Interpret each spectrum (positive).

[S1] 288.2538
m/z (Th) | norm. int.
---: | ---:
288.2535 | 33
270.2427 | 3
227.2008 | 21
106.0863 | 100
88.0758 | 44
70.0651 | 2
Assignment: Lauryl diethanolamide, C16H33NO3, [M+H]+, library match (level 2). SMILES CCCCCCCCCCCC(=O)N(CCO)CCO Branching and double-bond position are not determined by this spectrum.
Assigned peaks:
  288.2535: precursor
  270.2427: C16H32NO2+
  227.2008: C14H27O2+
  106.0863: C4H12NO2+
  88.0758: C4H10NO+
  70.0651: C4H8N+

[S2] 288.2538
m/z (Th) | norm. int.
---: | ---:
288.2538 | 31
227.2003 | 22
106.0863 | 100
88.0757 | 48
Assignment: Lauryl diethanolamide, CCCCCCCCCCCC(=O)N(CCO)CCO or a close isomer (C16H33NO3, [M+H]+).
Assigned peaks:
  288.2538: precursor
  227.2003: C14H27O2+
  106.0863: C4H12NO2+
  88.0757: C4H10NO+
Structure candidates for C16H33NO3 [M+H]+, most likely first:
  Lauryl diethanolamide, CCCCCCCCCCCC(=O)N(CCO)CCO: 0.16
  not listed: 0.84

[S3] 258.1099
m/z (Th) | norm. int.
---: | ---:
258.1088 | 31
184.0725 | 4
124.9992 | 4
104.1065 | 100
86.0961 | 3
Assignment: [M+H]+ of Glycero-3-phosphocholine (C8H20NO6P); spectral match. C[N+](C)(C)CCOP(=O)([O-])OCC(O)CO.
Assigned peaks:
  258.1088: precursor
  184.0725: C5H15NO4P+
  124.9992: C2H6O4P+
  104.1065: C5H14NO+
  86.0961: C5H12N+

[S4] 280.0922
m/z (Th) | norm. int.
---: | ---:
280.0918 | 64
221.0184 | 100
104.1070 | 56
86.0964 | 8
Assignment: Glycero-3-phosphocholine, C[N+](C)(C)CCOP(=O)([O-])OCC(O)CO; C8H20NO6P, [M+Na]+. No standard was run.
Assigned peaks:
  280.0918: precursor
  221.0184: C5H11NaO6P+
  104.1070: C5H14NO+ choline
  86.0964: C5H12N+
Structure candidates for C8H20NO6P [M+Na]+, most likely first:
  Glycero-3-phosphocholine, C[N+](C)(C)CCOP(=O)([O-])OCC(O)CO: 0.98
  not listed: 0.02

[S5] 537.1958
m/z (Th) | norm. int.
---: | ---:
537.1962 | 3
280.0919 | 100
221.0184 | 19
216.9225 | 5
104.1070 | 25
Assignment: Ion formula C16H40N2NaO12P2+; adduct and structure open.
Assigned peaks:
  537.1962: precursor
  280.0919: C8H20NNaO6P+
  104.1070: C5H14NO+

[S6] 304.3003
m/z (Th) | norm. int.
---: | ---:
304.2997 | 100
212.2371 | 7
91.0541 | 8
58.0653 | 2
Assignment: Benzododecinium, CCCCCCCCCCCC[N+](C)(C)Cc1ccccc1 or a close isomer (C21H38N, [M]+). Likely class: Benzene and substituted derivatives.
Assigned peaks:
  304.2997: precursor
  212.2371: C14H30N+
  91.0541: C7H7+
  58.0653: C3H8N+
Structure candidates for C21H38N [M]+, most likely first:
  Benzododecinium, CCCCCCCCCCCC[N+](C)(C)Cc1ccccc1: 0.97
  not listed: 0.03

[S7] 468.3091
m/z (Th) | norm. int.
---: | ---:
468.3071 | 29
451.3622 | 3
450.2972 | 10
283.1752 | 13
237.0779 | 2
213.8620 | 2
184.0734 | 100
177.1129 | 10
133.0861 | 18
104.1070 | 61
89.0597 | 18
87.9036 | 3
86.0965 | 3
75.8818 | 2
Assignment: Lipid: LPC 14:0 (C22H46NO7P, [M+H]+). Branching and the place of the chain on the backbone are not determined.
Assigned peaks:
  468.3071: precursor
  450.2972: C22H45NO6P+
  184.0734: C5H15NO4P+
  177.1129: C8H17O4+
  133.0861: C6H13O3+
  104.1070: C5H14NO+
  89.0597: C4H9O2+

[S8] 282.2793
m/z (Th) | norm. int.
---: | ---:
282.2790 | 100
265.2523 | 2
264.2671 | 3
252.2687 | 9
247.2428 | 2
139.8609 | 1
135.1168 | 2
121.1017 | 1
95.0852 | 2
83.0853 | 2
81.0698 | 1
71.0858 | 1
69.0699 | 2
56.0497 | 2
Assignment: Ion formula C18H36NO+; adduct and structure open.
Assigned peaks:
  282.2790: precursor
  265.2523: C18H33O+
  252.2687: C17H34N+
  247.2428: C18H31+
  135.1168: C10H15+
  121.1017: C9H13+
  95.0852: C7H11+
  83.0853: C6H11+
  81.0698: C6H9+
  71.0858: C5H11+
  69.0699: C5H9+
  56.0497: C3H6N+

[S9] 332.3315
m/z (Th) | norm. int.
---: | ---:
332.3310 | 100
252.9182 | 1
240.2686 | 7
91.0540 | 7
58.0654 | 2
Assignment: Benzyl-dimethyl-tetradecylammonium, CCCCCCCCCCCCCC[N+](C)(C)Cc1ccccc1 or a close isomer (C23H42N, [M]+). Likely class: Benzene and substituted derivatives.
Assigned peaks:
  332.3310: precursor
  240.2686: C16H34N+
  91.0540: C7H7+
  58.0654: C3H8N+
Structure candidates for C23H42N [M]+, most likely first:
  Benzyl-dimethyl-tetradecylammonium, CCCCCCCCCCCCCC[N+](C)(C)Cc1ccccc1: 0.96
  not listed: 0.04

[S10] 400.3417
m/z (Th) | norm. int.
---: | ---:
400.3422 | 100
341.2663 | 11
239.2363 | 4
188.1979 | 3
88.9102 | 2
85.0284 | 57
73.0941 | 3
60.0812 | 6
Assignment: Level 3: CAR 16:0 | C23H45NO4 | [M+H]+. The spectrum gives chain length, not branching or attachment site.
Assigned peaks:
  400.3422: precursor
  239.2363: C16H31O+
  85.0284: C4H5O2+
  60.0812: C3H10N+

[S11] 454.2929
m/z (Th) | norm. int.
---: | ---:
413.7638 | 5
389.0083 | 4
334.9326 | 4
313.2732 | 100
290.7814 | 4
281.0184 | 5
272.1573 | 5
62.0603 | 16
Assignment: lysophosphatidylethanolamine; LPE 16:0; C21H44NO7P; [M+H]+.
Assigned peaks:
  313.2732: C19H37O3+
  62.0603: C2H8NO+

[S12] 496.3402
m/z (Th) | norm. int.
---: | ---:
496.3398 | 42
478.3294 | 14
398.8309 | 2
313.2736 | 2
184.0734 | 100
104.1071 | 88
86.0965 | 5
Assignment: Lipid: LPC 16:0 (C24H50NO7P, [M+H]+).
Assigned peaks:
  496.3398: precursor
  478.3294: C24H49NO6P+
  184.0734: C5H15NO4P+
  104.1071: C5H14NO+
  86.0965: C5H12N+

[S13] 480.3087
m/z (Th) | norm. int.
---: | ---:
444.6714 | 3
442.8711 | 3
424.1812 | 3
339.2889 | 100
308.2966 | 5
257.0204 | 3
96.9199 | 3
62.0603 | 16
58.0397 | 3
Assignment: [M+H]+ of LPE 18:1, C23H46NO7P (rule-based lipid annotation).
Assigned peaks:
  339.2889: C21H39O3+
  62.0603: C2H8NO+

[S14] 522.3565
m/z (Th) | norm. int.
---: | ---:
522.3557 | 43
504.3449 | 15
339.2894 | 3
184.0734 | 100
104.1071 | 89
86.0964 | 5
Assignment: [M+H]+ of LPC 18:1, C26H52NO7P (rule-based lipid annotation).
Assigned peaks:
  522.3557: precursor
  504.3449: C26H51NO6P+
  184.0734: C5H15NO4P+
  104.1071: C5H14NO+
  86.0964: C5H12N+

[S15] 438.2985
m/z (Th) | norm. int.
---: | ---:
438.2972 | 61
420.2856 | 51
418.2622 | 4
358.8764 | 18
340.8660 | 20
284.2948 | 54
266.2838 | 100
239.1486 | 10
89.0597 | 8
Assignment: [M+H]+ of LPE O-16:1, C21H44NO6P.
Assigned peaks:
  438.2972: precursor
  420.2856: C21H43NO5P+
  284.2948: C18H38NO+
  266.2838: C18H36N+

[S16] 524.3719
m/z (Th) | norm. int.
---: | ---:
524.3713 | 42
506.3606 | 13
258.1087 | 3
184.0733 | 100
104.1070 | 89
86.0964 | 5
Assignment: Level 3: LPC 18:0 | C26H54NO7P | [M+H]+.
Assigned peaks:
  524.3713: precursor
  506.3606: C26H53NO6P+
  184.0733: C5H15NO4P+
  104.1070: C5H14NO+
  86.0964: C5H12N+

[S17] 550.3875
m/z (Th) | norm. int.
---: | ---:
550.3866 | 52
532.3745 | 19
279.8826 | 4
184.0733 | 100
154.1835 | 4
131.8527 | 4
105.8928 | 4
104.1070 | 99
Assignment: Fragments are those of a lysophosphatidylcholine. Mass fits LPC 20:1, C28H56NO7P, as [M+H]+.
Assigned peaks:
  550.3866: precursor
  532.3745: C28H55NO6P+
  184.0733: C5H15NO4P+
  104.1070: C5H14NO+

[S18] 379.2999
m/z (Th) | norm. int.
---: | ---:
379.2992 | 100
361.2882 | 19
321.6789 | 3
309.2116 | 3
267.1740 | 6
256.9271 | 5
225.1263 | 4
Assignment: Ion formula C27H39O+; adduct and structure open.
Assigned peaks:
  379.2992: precursor
  361.2882: C27H37+
  267.1740: C19H23O+

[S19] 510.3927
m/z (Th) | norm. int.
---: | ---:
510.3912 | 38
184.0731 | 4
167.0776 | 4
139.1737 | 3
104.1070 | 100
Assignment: Ion formula C26H57NO6P+; adduct and structure open.
Assigned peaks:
  510.3912: precursor
  104.1070: C5H14NO+

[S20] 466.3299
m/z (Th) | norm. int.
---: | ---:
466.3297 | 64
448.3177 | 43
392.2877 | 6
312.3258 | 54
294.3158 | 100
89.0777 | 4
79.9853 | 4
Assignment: C23H49NO6P+; most likely C23H48NO6P as [M+H]+. No structure assigned.
Assigned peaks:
  466.3297: precursor
  448.3177: C23H47NO5P+
  312.3258: C20H42NO+
  294.3158: C20H40N+

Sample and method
Species: Homo sapiens
Instrument: Thermo Q Exactive Orbitrap
Run details: material: prostate cancer cells; extract: butanol-methanol 1:1; strain: 22Rv1; genotype: THEM6 knockout 1 (CRISPR); chromatography: Reversed phase; Acquity CSH C18 (100 x 2.1mm, 1.7um)
Title: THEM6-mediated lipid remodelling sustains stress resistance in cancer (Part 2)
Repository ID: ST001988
